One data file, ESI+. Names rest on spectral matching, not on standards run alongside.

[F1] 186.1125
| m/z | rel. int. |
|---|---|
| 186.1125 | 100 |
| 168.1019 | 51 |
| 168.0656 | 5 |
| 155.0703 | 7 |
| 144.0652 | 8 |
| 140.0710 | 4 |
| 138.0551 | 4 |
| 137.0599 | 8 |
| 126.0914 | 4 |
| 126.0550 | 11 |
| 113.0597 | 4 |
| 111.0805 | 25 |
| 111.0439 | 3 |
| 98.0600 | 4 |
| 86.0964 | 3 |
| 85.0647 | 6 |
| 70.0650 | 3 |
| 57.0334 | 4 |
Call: The ion is C9H16NO3+. Eluted at 2.3 min.
Fragment ions: 57.0334 C3H5O+ | 70.0650 C4H8N+ | 85.0647 C5H9O+ | 86.0964 C5H12N+ | 98.0600 C5H8NO+ | 111.0439 C6H7O2+ | 111.0805 C7H11O+ | 113.0597 C6H9O2+ | 126.0550 C6H8NO2+ | 126.0914 C7H12NO+ | 137.0599 C8H9O2+ | 138.0551 C7H8NO2+ | 140.0710 C7H10NO2+ | 144.0652 C6H10NO3+ | 155.0703 C8H11O3+ | 168.1019 C9H14NO2+ | 186.1125 C9H16NO3+ (precursor)

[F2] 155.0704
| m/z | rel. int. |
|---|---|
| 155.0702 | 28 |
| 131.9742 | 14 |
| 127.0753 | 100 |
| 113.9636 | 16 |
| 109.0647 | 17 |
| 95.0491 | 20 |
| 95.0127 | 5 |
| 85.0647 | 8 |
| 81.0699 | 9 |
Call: The ion is C8H11O3+. Eluted at 2.4 min.
Fragment ions: 81.0699 C6H9+ | 85.0647 C5H9O+ | 95.0127 C5H3O2+ | 95.0491 C6H7O+ | 109.0647 C7H9O+ | 127.0753 C7H11O2+ | 155.0702 C8H11O3+ (precursor)

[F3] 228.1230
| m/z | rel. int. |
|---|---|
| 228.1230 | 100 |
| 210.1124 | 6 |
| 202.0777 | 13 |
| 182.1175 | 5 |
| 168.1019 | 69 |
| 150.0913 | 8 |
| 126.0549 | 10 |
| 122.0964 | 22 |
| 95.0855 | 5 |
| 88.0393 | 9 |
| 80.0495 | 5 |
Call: C11H18NO4+; most likely C11H17NO4 as [M+H]+. No structure assigned. Class: Carboxylic acids and derivatives. Eluted at 2.4 min.
Fragment ions: 80.0495 C5H6N+ | 88.0393 C3H6NO2+ | 95.0855 C7H11+ | 122.0964 C8H12N+ | 126.0549 C6H8NO2+ | 150.0913 C9H12NO+ | 168.1019 C9H14NO2+ | 182.1175 C10H16NO2+ | 210.1124 C11H16NO3+ | 228.1230 C11H18NO4+ (precursor)

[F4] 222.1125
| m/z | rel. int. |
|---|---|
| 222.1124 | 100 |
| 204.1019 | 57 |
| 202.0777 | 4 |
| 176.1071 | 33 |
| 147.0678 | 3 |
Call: C12H16NO3+; most likely C12H15NO3 as [M+H]+. No structure assigned. Eluted at 2.4 min.
Fragment ions: 176.1071 C11H14NO+ | 204.1019 C12H14NO2+ | 222.1124 C12H16NO3+ (precursor)

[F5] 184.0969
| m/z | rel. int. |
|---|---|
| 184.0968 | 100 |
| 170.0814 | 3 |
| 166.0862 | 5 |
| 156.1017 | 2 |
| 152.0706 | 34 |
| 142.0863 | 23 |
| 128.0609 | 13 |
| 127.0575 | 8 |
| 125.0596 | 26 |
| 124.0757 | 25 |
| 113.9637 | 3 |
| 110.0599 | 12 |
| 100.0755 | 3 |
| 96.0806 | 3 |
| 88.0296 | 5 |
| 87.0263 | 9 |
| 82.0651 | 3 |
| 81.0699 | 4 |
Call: The ion is C9H14NO3+. Eluted at 2.4 min.
Fragment ions: 81.0699 C6H9+ | 82.0651 C5H8N+ | 96.0806 C6H10N+ | 100.0755 C5H10NO+ | 110.0599 C6H8NO+ | 124.0757 C7H10NO+ | 125.0596 C7H9O2+ | 142.0863 C7H12NO2+ | 152.0706 C8H10NO2+ | 156.1017 C8H14NO2+ | 166.0862 C9H12NO2+ | 170.0814 C8H12NO3+ | 184.0968 C9H14NO3+ (precursor)

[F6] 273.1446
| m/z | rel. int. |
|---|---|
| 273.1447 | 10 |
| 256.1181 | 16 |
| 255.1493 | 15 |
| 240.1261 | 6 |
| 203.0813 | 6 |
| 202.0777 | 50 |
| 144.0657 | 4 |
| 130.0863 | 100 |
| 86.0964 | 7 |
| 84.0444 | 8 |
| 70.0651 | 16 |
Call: C12H21N2O5+; most likely C12H20N2O5 as [M+H]+. No structure assigned. Class: Carboxylic acids and derivatives. Eluted at 2.4 min.
Fragment ions: 70.0651 C4H8N+ | 84.0444 C4H6NO+ | 86.0964 C5H12N+ | 130.0863 C6H12NO2+ | 144.0657 C6H10NO3+ | 256.1181 C12H18NO5+ | 273.1447 C12H21N2O5+ (precursor)
Possible structures for C12H20N2O5 [M+H]+ (probability): COC(=O)C(N)CCC(=O)N1CCCC1C(=O)OC (in silico) 10% | not listed 90%

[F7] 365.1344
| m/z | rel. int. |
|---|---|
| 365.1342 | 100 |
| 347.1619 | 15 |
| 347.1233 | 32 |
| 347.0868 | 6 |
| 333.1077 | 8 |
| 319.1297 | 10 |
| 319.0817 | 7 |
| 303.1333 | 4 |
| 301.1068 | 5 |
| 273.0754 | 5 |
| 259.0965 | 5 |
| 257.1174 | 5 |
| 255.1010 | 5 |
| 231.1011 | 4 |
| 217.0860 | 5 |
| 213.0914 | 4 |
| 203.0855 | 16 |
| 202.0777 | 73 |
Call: Ion C17H21N2O7+; neutral C17H20N2O7, RDBE 9; structure open. Eluted at 2.5 min.
Fragment ions: 213.0914 C14H13O2+ | 217.0860 C13H13O3+ | 231.1011 C14H15O3+ | 255.1010 C16H15O3+ | 257.1174 C16H17O3+ | 259.0965 C15H15O4+ | 273.0754 C15H13O5+ | 303.1333 C16H19N2O4+ | 319.0817 C16H15O7+ | 319.1297 C16H19N2O5+ | 333.1077 C16H17N2O6+ | 347.1233 C17H19N2O6+ | 365.1342 C17H21N2O7+ (precursor)

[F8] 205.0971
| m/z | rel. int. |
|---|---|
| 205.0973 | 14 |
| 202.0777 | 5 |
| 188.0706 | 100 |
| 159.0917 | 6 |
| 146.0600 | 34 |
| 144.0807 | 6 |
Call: Tryptophan, C11H12N2O2, [M+H]+, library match (level 2). SMILES NC(Cc1c[nH]c2ccccc12)C(=O)O Could also be O=C(O)CNCc1c[nH]c2ccccc12. Eluted at 2.5 min.
Fragment ions: 144.0807 C10H10N+ | 146.0600 C9H8NO+ | 159.0917 C10H11N2+ | 188.0706 C11H10NO2+ | 205.0973 C11H13N2O2+ (precursor)

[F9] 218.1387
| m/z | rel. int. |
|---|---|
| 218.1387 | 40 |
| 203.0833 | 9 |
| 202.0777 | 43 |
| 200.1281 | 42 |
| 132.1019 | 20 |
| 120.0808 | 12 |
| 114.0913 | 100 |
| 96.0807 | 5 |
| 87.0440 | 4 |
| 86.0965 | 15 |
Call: The ion is C10H20NO4+. Eluted at 2.6 min.
Fragment ions: 86.0965 C5H12N+ | 87.0440 C4H7O2+ | 96.0807 C6H10N+ | 114.0913 C6H12NO+ | 120.0808 C8H10N+ | 132.1019 C6H14NO2+ | 200.1281 C10H18NO3+ | 218.1387 C10H20NO4+ (precursor)

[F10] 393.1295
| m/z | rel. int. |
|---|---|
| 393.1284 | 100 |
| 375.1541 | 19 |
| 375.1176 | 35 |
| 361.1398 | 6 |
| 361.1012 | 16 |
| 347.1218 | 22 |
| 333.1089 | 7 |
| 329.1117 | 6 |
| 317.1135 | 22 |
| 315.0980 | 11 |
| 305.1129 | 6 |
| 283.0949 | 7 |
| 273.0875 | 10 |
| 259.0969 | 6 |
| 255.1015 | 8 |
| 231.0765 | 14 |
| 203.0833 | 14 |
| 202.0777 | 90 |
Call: C18H21N2O8+ fits the precursor and fragments; [M+H]+ of C18H20N2O8. Structure not assigned. Eluted at 2.6 min.
Fragment ions: 231.0765 C12H11N2O3+ | 255.1015 C16H15O3+ | 259.0969 C15H15O4+ | 273.0875 C14H13N2O4+ | 305.1129 C15H17N2O5+ | 315.0980 C16H15N2O5+ | 317.1135 C16H17N2O5+ | 333.1089 C16H17N2O6+ | 375.1176 C18H19N2O7+ | 393.1284 C18H21N2O8+ (precursor)

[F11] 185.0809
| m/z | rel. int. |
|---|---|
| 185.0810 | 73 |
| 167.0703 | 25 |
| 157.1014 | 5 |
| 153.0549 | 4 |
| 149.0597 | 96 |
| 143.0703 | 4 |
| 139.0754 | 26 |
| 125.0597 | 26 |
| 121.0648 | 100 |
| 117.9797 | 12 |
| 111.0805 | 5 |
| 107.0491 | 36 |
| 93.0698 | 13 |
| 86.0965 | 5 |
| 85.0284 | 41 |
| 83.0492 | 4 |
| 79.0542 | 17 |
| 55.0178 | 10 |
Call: The ion is C9H13O4+. Eluted at 2.6 min.
Fragment ions: 55.0178 C3H3O+ | 79.0542 C6H7+ | 83.0492 C5H7O+ | 85.0284 C4H5O2+ | 93.0698 C7H9+ | 107.0491 C7H7O+ | 111.0805 C7H11O+ | 121.0648 C8H9O+ | 125.0597 C7H9O2+ | 139.0754 C8H11O2+ | 143.0703 C7H11O3+ | 149.0597 C9H9O2+ | 153.0549 C8H9O3+ | 167.0703 C9H11O3+ | 185.0810 C9H13O4+ (precursor)

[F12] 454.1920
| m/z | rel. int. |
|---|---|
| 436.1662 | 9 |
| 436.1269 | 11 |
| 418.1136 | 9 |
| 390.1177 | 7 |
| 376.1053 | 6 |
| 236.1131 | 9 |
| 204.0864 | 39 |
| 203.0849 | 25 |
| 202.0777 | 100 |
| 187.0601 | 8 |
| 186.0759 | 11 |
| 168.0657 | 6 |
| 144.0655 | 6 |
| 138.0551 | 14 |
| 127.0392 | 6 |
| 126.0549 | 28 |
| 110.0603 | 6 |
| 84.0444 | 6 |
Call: C18H32NO12+; most likely C18H31NO12 as [M+H]+. No structure assigned. Eluted at 2.6 min.
Fragment ions: 84.0444 C4H6NO+ | 110.0603 C6H8NO+ | 126.0549 C6H8NO2+ | 127.0392 C6H7O3+ | 138.0551 C7H8NO2+ | 144.0655 C6H10NO3+ | 168.0657 C8H10NO3+ | 186.0759 C8H12NO4+ | 187.0601 C8H11O5+ | 204.0864 C8H14NO5+ | 236.1131 C9H18NO6+

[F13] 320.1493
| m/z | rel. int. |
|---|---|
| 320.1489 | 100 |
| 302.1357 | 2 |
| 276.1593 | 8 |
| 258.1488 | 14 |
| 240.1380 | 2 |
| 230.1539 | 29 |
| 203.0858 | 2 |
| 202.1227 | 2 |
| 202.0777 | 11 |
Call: The ion is C17H22NO5+. Eluted at 2.7 min.
Fragment ions: 202.1227 C13H16NO+ | 230.1539 C15H20NO+ | 240.1380 C16H18NO+ | 258.1488 C16H20NO2+ | 276.1593 C16H22NO3+ | 320.1489 C17H22NO5+ (precursor)

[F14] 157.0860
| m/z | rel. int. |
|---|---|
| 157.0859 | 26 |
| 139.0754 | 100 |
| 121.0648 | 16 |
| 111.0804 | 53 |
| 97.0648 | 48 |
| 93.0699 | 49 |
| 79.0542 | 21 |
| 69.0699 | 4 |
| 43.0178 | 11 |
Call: The ion is C8H13O3+. Eluted at 2.7 min.
Fragment ions: 43.0178 C2H3O+ | 69.0699 C5H9+ | 79.0542 C6H7+ | 93.0699 C7H9+ | 97.0648 C6H9O+ | 111.0804 C7H11O+ | 121.0648 C8H9O+ | 139.0754 C8H11O2+ | 157.0859 C8H13O3+ (precursor)

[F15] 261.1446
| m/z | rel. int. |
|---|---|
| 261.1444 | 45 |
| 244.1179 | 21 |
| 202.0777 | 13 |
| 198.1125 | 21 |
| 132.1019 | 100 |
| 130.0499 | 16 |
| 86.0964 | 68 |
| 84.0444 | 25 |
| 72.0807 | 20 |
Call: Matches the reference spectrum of gamma-Glutamylleucine. Formula C11H20N2O5, ion [M+H]+, structure CC(C)CC(NC(=O)CCC(N)C(=O)O)C(=O)O. Regioisomers cannot be ruled out by MS2. Belongs to Carboxylic acids and derivatives. Eluted at 2.7 min.
Fragment ions: 84.0444 C4H6NO+ | 86.0964 C5H12N+ | 130.0499 C5H8NO3+ | 132.1019 C6H14NO2+ | 198.1125 C10H16NO3+ | 244.1179 C11H18NO5+ | 261.1444 C11H21N2O5+ (precursor)

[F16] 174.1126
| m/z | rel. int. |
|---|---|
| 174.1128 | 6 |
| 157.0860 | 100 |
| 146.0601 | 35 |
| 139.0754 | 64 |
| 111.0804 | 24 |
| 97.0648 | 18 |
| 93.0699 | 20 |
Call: C8H16NO3+; most likely C8H12O3 as [M+NH4]+. No structure assigned. Eluted at 2.7 min.
Fragment ions: 93.0699 C7H9+ | 97.0648 C6H9O+ | 111.0804 C7H11O+ | 139.0754 C8H11O2+ | 157.0860 C8H13O3+ | 174.1128 C8H16NO3+ (precursor)

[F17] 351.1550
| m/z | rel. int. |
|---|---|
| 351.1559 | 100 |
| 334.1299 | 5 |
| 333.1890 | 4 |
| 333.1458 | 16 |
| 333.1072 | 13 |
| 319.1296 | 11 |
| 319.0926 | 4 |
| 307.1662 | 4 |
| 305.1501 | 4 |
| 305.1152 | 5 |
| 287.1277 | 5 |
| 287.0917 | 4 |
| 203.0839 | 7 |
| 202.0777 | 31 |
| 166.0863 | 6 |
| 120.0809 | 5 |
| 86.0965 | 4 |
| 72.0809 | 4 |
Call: The ion is C17H23N2O6+. Eluted at 2.8 min.
Fragment ions: 72.0809 C4H10N+ | 86.0965 C5H12N+ | 120.0809 C8H10N+ | 166.0863 C9H12NO2+ | 287.0917 C16H15O5+ | 305.1501 C16H21N2O4+ | 319.1296 C16H19N2O5+ | 351.1559 C17H23N2O6+ (precursor)

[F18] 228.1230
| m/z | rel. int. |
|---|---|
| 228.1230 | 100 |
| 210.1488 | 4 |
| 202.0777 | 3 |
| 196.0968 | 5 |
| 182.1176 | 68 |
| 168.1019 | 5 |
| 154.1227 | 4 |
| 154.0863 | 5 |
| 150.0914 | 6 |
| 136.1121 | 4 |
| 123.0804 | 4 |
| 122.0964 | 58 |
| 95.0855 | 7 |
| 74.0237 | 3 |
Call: C11H18NO4+; most likely C11H17NO4 as [M+H]+. No structure assigned. Class: Carboxylic acids and derivatives. Eluted at 2.8 min.
Fragment ions: 74.0237 C2H4NO2+ | 95.0855 C7H11+ | 122.0964 C8H12N+ | 136.1121 C9H14N+ | 150.0914 C9H12NO+ | 154.0863 C8H12NO2+ | 154.1227 C9H16NO+ | 168.1019 C9H14NO2+ | 182.1176 C10H16NO2+ | 196.0968 C10H14NO3+ | 228.1230 C11H18NO4+ (precursor)
Possible structures for C11H17NO4 [M+H]+ (probability): C=C(C)C1CNC(C(=O)O)C1CC(=O)OC (in silico) 15% | not listed 85%

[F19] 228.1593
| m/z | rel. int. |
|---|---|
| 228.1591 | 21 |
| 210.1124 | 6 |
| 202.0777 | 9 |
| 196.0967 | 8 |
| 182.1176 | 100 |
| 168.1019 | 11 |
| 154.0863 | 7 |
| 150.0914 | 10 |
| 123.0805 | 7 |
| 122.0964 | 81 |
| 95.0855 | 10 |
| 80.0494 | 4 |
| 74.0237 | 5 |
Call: C12H22NO3+; most likely C12H21NO3 as [M+H]+. No structure assigned. Eluted at 2.8 min.
Fragment ions: 74.0237 C2H4NO2+ | 80.0494 C5H6N+ | 95.0855 C7H11+ | 122.0964 C8H12N+ | 150.0914 C9H12NO+ | 154.0863 C8H12NO2+ | 168.1019 C9H14NO2+ | 182.1176 C10H16NO2+ | 228.1591 C12H22NO3+ (precursor)

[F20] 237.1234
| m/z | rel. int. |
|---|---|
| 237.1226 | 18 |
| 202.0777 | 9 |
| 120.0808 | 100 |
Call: C12H17N2O3+; most likely C12H16N2O3 as [M+H]+. No structure assigned. Class: Carboxylic acids and derivatives. Eluted at 2.8 min.
Fragment ions: 120.0808 C8H10N+ | 237.1226 C12H17N2O3+ (precursor)

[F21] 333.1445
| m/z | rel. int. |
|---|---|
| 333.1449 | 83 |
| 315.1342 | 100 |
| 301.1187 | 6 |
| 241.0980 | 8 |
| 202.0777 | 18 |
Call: The ion is C17H21N2O5+. Eluted at 2.8 min.
Fragment ions: 241.0980 C14H13N2O2+ | 301.1187 C16H17N2O4+ | 315.1342 C17H19N2O4+ | 333.1449 C17H21N2O5+ (precursor)

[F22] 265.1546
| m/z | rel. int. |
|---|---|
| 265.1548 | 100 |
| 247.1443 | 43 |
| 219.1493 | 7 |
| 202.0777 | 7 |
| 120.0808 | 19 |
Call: C14H21N2O3+; most likely C14H20N2O3 as [M+H]+. No structure assigned. Eluted at 2.8 min.
Fragment ions: 120.0808 C8H10N+ | 219.1493 C13H19N2O+ | 247.1443 C14H19N2O2+ | 265.1548 C14H21N2O3+ (precursor)

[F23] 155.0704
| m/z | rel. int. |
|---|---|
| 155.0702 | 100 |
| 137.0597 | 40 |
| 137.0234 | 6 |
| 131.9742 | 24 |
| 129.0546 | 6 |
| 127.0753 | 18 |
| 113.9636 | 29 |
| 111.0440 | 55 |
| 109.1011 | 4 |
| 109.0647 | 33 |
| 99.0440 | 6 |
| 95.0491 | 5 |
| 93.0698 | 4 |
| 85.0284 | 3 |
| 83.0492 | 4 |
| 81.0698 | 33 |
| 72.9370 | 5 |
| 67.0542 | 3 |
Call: The ion is C8H11O3+. Eluted at 2.8 min.
Fragment ions: 67.0542 C5H7+ | 81.0698 C6H9+ | 83.0492 C5H7O+ | 85.0284 C4H5O2+ | 93.0698 C7H9+ | 95.0491 C6H7O+ | 99.0440 C5H7O2+ | 109.0647 C7H9O+ | 111.0440 C6H7O2+ | 127.0753 C7H11O2+ | 129.0546 C6H9O3+ | 137.0597 C8H9O2+ | 155.0702 C8H11O3+ (precursor)

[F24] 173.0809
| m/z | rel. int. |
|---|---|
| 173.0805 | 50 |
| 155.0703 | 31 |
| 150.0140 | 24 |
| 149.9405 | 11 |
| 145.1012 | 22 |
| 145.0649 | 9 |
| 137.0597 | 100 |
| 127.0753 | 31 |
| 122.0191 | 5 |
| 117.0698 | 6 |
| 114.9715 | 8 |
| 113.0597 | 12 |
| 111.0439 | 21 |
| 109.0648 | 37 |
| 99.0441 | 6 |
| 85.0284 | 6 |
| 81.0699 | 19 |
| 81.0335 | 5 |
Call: The ion is C8H13O4+. Eluted at 2.8 min.
Fragment ions: 81.0335 C5H5O+ | 81.0699 C6H9+ | 85.0284 C4H5O2+ | 99.0441 C5H7O2+ | 109.0648 C7H9O+ | 111.0439 C6H7O2+ | 113.0597 C6H9O2+ | 127.0753 C7H11O2+ | 137.0597 C8H9O2+ | 155.0703 C8H11O3+ | 173.0805 C8H13O4+ (precursor)

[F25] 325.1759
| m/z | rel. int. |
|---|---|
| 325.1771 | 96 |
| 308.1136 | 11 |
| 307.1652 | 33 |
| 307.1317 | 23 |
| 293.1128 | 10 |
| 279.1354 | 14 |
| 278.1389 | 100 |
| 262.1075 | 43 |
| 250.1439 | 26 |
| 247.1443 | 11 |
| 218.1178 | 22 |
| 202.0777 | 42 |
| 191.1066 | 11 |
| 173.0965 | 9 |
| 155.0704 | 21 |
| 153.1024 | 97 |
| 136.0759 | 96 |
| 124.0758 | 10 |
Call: The ion is C16H25N2O5+. Eluted at 2.9 min.
Fragment ions: 124.0758 C7H10NO+ | 136.0759 C8H10NO+ | 153.1024 C8H13N2O+ | 155.0704 C8H11O3+ | 173.0965 C12H13O+ | 191.1066 C12H15O2+ | 218.1178 C13H16NO2+ | 247.1443 C14H19N2O2+ | 250.1439 C14H20NO3+ | 262.1075 C14H16NO4+ | 278.1389 C15H20NO4+ | 307.1652 C16H23N2O4+ | 325.1771 C16H25N2O5+ (precursor)

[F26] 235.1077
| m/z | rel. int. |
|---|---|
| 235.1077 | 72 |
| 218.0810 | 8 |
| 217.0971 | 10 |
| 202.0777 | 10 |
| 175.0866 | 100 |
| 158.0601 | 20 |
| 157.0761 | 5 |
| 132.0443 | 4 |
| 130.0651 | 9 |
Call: The ion is C12H15N2O3+. Eluted at 2.9 min.
Fragment ions: 130.0651 C9H8N+ | 132.0443 C8H6NO+ | 157.0761 C10H9N2+ | 158.0601 C10H8NO+ | 175.0866 C10H11N2O+ | 217.0971 C12H13N2O2+ | 218.0810 C12H12NO3+ | 235.1077 C12H15N2O3+ (precursor)

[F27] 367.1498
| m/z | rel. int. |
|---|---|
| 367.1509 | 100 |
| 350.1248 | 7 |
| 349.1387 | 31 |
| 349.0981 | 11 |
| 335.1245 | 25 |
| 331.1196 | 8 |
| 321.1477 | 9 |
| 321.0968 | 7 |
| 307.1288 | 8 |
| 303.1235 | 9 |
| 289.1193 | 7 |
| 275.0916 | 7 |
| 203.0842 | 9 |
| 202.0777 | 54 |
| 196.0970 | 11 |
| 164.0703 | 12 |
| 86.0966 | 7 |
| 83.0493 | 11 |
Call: C17H23N2O7+ fits the precursor and fragments; [M+H]+ of C17H22N2O7. Structure not assigned. Eluted at 2.9 min.
Fragment ions: 83.0493 C5H7O+ | 86.0966 C5H12N+ | 164.0703 C9H10NO2+ | 196.0970 C10H14NO3+ | 275.0916 C15H15O5+ | 307.1288 C15H19N2O5+ | 321.0968 C16H17O7+ | 335.1245 C16H19N2O6+ | 349.1387 C17H21N2O6+ | 367.1509 C17H23N2O7+ (precursor)

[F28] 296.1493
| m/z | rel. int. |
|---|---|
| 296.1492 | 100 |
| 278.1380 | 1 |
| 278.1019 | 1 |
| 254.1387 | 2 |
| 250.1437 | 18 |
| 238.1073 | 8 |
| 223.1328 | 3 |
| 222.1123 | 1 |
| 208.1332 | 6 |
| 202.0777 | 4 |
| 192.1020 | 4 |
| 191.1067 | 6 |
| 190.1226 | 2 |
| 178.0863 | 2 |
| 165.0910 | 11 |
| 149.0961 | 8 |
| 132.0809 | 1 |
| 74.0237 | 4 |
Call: C15H22NO5+; most likely C15H21NO5 as [M+H]+. No structure assigned. Eluted at 3.0 min.
Fragment ions: 74.0237 C2H4NO2+ | 132.0809 C9H10N+ | 149.0961 C10H13O+ | 165.0910 C10H13O2+ | 178.0863 C10H12NO2+ | 190.1226 C12H16NO+ | 191.1067 C12H15O2+ | 192.1020 C11H14NO2+ | 208.1332 C12H18NO2+ | 222.1123 C12H16NO3+ | 223.1328 C13H19O3+ | 238.1073 C12H16NO4+ | 250.1437 C14H20NO3+ | 254.1387 C13H20NO4+ | 278.1380 C15H20NO4+ | 296.1492 C15H22NO5+ (precursor)

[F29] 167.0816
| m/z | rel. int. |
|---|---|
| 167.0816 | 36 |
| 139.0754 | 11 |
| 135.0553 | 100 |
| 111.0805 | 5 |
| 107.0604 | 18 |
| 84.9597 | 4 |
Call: C8H11N2O2+; most likely C8H10N2O2 as [M+H]+. No structure assigned. Eluted at 3.0 min.
Fragment ions: 107.0604 C6H7N2+ | 111.0805 C7H11O+ | 135.0553 C7H7N2O+ | 167.0816 C8H11N2O2+ (precursor)

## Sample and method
Listed for the study as a whole: Synechococcus, environmental samples
MS platform: Orbitrap Exploris 480
Method: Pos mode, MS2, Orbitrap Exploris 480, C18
Material: DOM extract with low algal extract (5 ug)
Dataset: DOM Interlab Ring Trial LCMS - Lab 26
